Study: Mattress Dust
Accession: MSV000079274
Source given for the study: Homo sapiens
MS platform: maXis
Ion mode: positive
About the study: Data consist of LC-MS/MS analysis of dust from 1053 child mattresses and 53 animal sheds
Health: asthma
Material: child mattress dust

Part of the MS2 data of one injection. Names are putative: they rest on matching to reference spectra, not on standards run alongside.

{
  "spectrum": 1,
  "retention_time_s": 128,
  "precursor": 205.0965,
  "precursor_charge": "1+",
  "ions": [[91.055,6,"C7H7+ (loss of C4H6N2O2)"],[115.053,40,"C9H7+ (loss of C2H6N2O2)"],[116.059,6],[117.057,20],[118.065,100,"C8H8N+ (piece *c1c[nH]c2ccccc12)"],[119.069,13],[130.065,26,"C9H8N+ indolylmethyl (quinolinium)"],[132.079,27,"C9H10N+ (piece *Cc1c[nH]c2ccccc12)"],[142.064,35,"C10H8N+ (loss of CH5NO2)"],[143.072,50],[144.080,40,"C10H10N+ (loss of CH3NO2)"],[146.059,88,"C9H8NO+ (loss of C2H5NO)"],[147.061,14],[159.091,12,"C10H11N2+ tryptophan immonium"],[160.077,10],[170.059,17,"C11H8NO+ (loss of H2O + NH3)"],[188.068,24,"C11H10NO2+ (loss of NH3)"]]
}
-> [M+H]+, C11H12N2O2, NC(Cc1c[nH]c2ccccc12)C(=O)O, Tryptophan [level 2] Stereochemistry is not determined.

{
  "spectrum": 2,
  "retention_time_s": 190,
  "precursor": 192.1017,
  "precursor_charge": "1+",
  "ions": [[92.051,2],[106.065,13,"C7H8N+ (loss of C4H6O2)"],[107.072,10],[108.080,18,"C7H10N+ (loss of C4H4O2)"],[109.083,3],[117.056,1],[122.060,4,"C7H8NO+ (loss of C4H6O)"],[131.075,1],[132.080,3,"C9H10N+ (loss of C2H4O2)"],[133.089,1],[134.060,38,"C8H8NO+ (loss of C3H6O)"],[135.062,4],[136.074,1],[139.063,1],[146.057,1],[148.074,2],[149.082,12],[150.090,41,"C9H12NO+ (loss of C2H2O)"],[151.094,3],[164.071,7,"C9H10NO2+ (loss of C2H4)"],[165.070,2],[174.093,4,"C11H12NO+ (loss of H2O)"],[181.072,19],[182.078,2],[192.101,100,"precursor"]]
}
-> Ion formula C11H14NO2+; adduct and structure open. (p = 1.00)

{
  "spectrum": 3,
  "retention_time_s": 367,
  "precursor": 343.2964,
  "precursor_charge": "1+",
  "ions": [[109.101,2],[183.174,12,"C12H23O+ (loss of C7H16N2O2)"],[240.234,100,"C15H30NO+ (loss of C4H9NO2)"],[240.740,4],[241.235,30],[242.238,2]]
}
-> Ion formula C19H39N2O3+; adduct and structure open. (p = 1.00)

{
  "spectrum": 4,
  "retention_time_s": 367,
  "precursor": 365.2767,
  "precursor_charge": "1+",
  "ions": [[109.101,10,"C8H13+"],[126.052,18,"C4H9NNaO2+"],[136.074,5,"C6H11NNaO+"],[183.174,7,"C12H23O+ (loss of C7H15N2NaO2)"],[240.231,100,"C15H30NO+ (loss of C4H8NNaO2)"],[241.234,25],[262.212,45,"C15H29NNaO+ (loss of C4H9NO2)"],[263.219,10],[301.135,12],[307.270,74,"C17H36N2NaO+ (loss of C2H2O2)"],[308.274,17],[319.136,8],[365.274,53,"precursor"]]
}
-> Lauramidopropyl betaine, CCCCCCCCCCCC(=O)NCCC[N+](C)(C)CC(=O)[O-] or a close isomer (C19H38N2O3, [M+Na]+). (p = 0.97).
Candidates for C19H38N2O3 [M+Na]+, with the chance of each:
  Lauramidopropyl betaine, CCCCCCCCCCCC(=O)NCCC[N+](C)(C)CC(=O)[O-] 0.97
  not listed 0.03

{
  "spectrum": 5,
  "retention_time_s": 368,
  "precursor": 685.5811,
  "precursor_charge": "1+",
  "ions": [[240.231,100,"C15H30NO+"],[241.234,21],[242.240,3],[343.294,18,"C19H39N2O3+"],[344.295,4],[365.282,3]]
}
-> Ion formula C38H77N4O6+; adduct and structure open. (p = 0.97).
Candidates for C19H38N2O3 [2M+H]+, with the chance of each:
  Lauramidopropyl betaine, CCCCCCCCCCCC(=O)NCCC[N+](C)(C)CC(=O)[O-] 0.30
  not listed 0.70

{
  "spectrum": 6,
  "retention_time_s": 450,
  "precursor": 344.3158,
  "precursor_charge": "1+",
  "ions": [[95.091,2],[186.220,2],[255.230,100,"C16H31O2+ (loss of C4H11NO)"],[256.234,18],[282.278,49,"C18H36NO+ (loss of C2H6O2)"],[283.279,12],[326.305,8,"C20H40NO2+ (loss of H2O)"],[327.307,5],[342.368,4],[344.319,5,"precursor"]]
}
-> Tentative composition C20H42NO3+. (p = 0.74)

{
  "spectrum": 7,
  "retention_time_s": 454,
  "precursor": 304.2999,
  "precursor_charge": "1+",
  "ions": [[91.054,21,"C7H7+"],[92.059,2],[212.237,85,"C14H30N+ (loss of C7H8)"],[213.240,15],[304.299,100,"precursor"]]
}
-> Benzododecinium, CCCCCCCCCCCC[N+](C)(C)Cc1ccccc1 or a close isomer (C21H38N, [M]+). (p = 0.97).
Candidates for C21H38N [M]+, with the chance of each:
  Benzododecinium, CCCCCCCCCCCC[N+](C)(C)Cc1ccccc1 0.97
  not listed 0.03

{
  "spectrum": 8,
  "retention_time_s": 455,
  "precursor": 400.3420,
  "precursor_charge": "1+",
  "ions": [[199.168,3],[281.247,100,"C18H33O2+ (loss of C5H13NO2)"],[282.250,19],[283.254,2],[400.342,12,"precursor"]]
}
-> Likely formula C23H46NO4 ([M]+, ion C23H46NO4+). (p = 0.96).
Candidates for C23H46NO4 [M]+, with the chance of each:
  CCCCCCC=CCCCCCCCC(=O)OCC[N+](C)(CCO)CCO 0.25
  2-[(3S)-3-acetyloxyhexadecanoyl]oxyethyl-trimethylazanium, CCCCCCCCCCCCCC(CC(=O)OCC[N+](C)(C)C)OC(C)=O 0.09
  not listed 0.66

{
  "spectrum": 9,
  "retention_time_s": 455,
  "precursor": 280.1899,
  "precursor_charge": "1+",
  "ions": [[95.083,3],[119.084,3],[136.108,7],[137.094,3],[150.090,15,"C9H12NO+ (loss of C7H14O2)"],[151.098,3],[152.106,11,"C9H14NO+ (loss of C7H12O2)"],[165.093,4],[178.123,3],[182.116,4],[194.080,5,"C10H12NO3+ (loss of C6H14)"],[195.088,18],[196.094,4],[224.127,100,"C12H18NO3+ (loss of C4H8)"],[225.130,14],[250.147,3],[251.152,5],[280.189,62,"precursor"]]
}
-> Likely formula C16H25NO3 ([M+H]+, ion C16H26NO3+). (p = 0.95)

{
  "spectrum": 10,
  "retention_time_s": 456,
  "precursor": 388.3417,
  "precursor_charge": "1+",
  "ions": [[109.103,3],[269.246,100,"C17H33O2+ (loss of C5H13NO2)"],[270.248,21],[388.339,11,"precursor"]]
}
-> Ion formula C22H46NO4+; adduct and structure open. (p = 0.99)

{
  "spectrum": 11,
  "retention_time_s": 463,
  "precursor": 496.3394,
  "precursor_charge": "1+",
  "ions": [[104.106,18,"C5H14NO+"],[125.001,6,"C2H6O4P+"],[162.990,3],[164.982,6],[184.072,100,"C5H15NO4P+"],[185.076,5],[313.210,4],[313.272,5,"C19H37O3+ (loss of C5H14NO4P)"],[333.169,4],[393.154,3],[478.331,4],[496.337,17,"precursor"]]
}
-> lysophosphatidylcholine; LPC 16:0; C24H50NO7P; [M+H]+.

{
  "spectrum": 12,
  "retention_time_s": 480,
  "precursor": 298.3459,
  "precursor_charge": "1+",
  "ions": [[156.174,3,"C10H22N+ (loss of C10H22)"],[158.190,19,"C10H24N+ (loss of C10H20)"],[184.204,5,"C12H26N+ (loss of C8H18)"],[186.220,16,"C12H28N+ (loss of C8H16)"],[187.225,3],[298.346,100,"precursor"]]
}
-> Ion formula C20H44N+; adduct and structure open. (p = 1.00)

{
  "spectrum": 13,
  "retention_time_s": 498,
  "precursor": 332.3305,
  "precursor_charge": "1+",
  "ions": [[91.054,16,"C7H7+"],[92.058,3],[124.086,3],[240.268,84,"C16H34N+ (loss of C7H8)"],[241.271,12],[332.330,100,"precursor"]]
}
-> Benzyl-dimethyl-tetradecylammonium, CCCCCCCCCCCCCC[N+](C)(C)Cc1ccccc1 or a close isomer (C23H42N, [M]+). (p = 0.97).
Candidates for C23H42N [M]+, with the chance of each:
  Benzyl-dimethyl-tetradecylammonium, CCCCCCCCCCCCCC[N+](C)(C)Cc1ccccc1 0.97
  not listed 0.03

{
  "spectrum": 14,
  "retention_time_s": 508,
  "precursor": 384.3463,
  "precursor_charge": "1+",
  "ions": [[283.262,35,"C18H35O2+ (loss of C5H11NO)"],[284.262,10],[310.314,3],[324.327,100,"C21H42NO+ (loss of C2H4O2)"],[325.330,32],[384.350,7,"precursor"]]
}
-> Ion formula C23H46NO3+; adduct and structure open. (p = 0.96)

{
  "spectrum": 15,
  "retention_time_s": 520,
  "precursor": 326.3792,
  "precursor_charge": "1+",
  "ions": [[184.204,3,"C12H26N+ (loss of C10H22)"],[186.221,25,"C12H28N+ (loss of C10H20)"],[187.224,3],[326.378,100,"precursor"]]
}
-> Didecyl-dimethylammonium, CCCCCCCCCC[N+](C)(C)CCCCCCCCCC or a close isomer (C22H48N, [M]+). (p = 0.96).
Candidates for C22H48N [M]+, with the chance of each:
  Didecyl-dimethylammonium, CCCCCCCCCC[N+](C)(C)CCCCCCCCCC 0.96
  not listed 0.04

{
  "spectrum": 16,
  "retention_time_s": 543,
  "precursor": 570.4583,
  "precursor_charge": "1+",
  "ions": [[117.090,11,"C6H13O2+"],[127.147,12,"C9H19+"],[131.066,5],[133.085,100,"C6H13O3+"],[134.089,14],[141.163,8,"C10H21+"],[175.096,6,"C8H15O4+"],[177.111,77,"C8H17O4+"],[178.117,9],[183.209,22,"C13H27+"],[187.095,13,"C9H15O4+"],[195.121,6,"C8H19O5+"],[207.013,4],[221.137,28,"C10H21O5+"],[227.235,12,"C15H31O+"],[228.238,5],[239.148,8,"C10H23O6+"],[265.162,7,"C12H25O6+"],[271.262,14,"C17H35O2+"],[272.263,4],[283.178,4],[283.261,6,"C18H35O2+"],[311.294,9,"C20H39O2+"],[315.287,16],[316.290,6],[327.198,13,"C14H31O8+"],[371.227,43,"C16H35O9+ (loss of C13H29N)"],[372.230,11],[447.255,5],[491.284,17],[493.281,5],[553.430,24,"C29H61O9+ (loss of NH3)"],[554.426,14,"C28H60NO9+ (loss of CH4)"],[555.441,6],[568.416,8],[570.458,10,"precursor"]]
}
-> Likely formula C29H60O9 ([M+NH4]+, ion C29H64NO9+). (p = 0.98).
Candidates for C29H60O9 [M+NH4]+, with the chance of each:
  CCCCCCCCCCCCCOCCOCCOCCOCCOCCOCCOCCOCCO 0.28
  CC(C)CCCCCCCCCCOCCOCCOCCOCCOCCOCCOCCOCCO 0.10
  not listed 0.62

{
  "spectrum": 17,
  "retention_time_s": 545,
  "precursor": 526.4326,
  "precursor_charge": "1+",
  "ions": [[113.130,9],[117.093,8],[127.148,5,"C9H19+"],[133.085,100],[134.089,13],[151.094,5],[177.111,77],[178.114,15],[183.211,27,"C13H27+"],[184.209,9],[195.118,8,"C15H15+"],[221.138,14],[227.235,9,"C15H31O+"],[239.148,17,"C10H23O6+"],[265.163,4],[271.262,20,"C17H35O2+"],[283.174,9,"C12H27O7+"],[315.288,6],[327.201,43,"C14H31O8+ (loss of C13H29N)"],[328.207,11],[447.259,6],[509.405,18,"C27H57O8+ (loss of NH3)"],[510.402,14,"C26H56NO8+ (loss of CH4)"],[526.429,6,"precursor"]]
}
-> Likely formula C27H56O8 ([M+NH4]+, ion C27H60NO8+). Likely class: Organooxygen compounds. (p = 1.00).
Candidates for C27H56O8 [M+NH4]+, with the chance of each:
  CCCCCCCCCCCCCOCCOCCOCCOCCOCCOCCOCCO 0.23
  CC(C)CCCCCCCCCCOCCOCCOCCOCCOCCOCCOCCO 0.15
  not listed 0.62
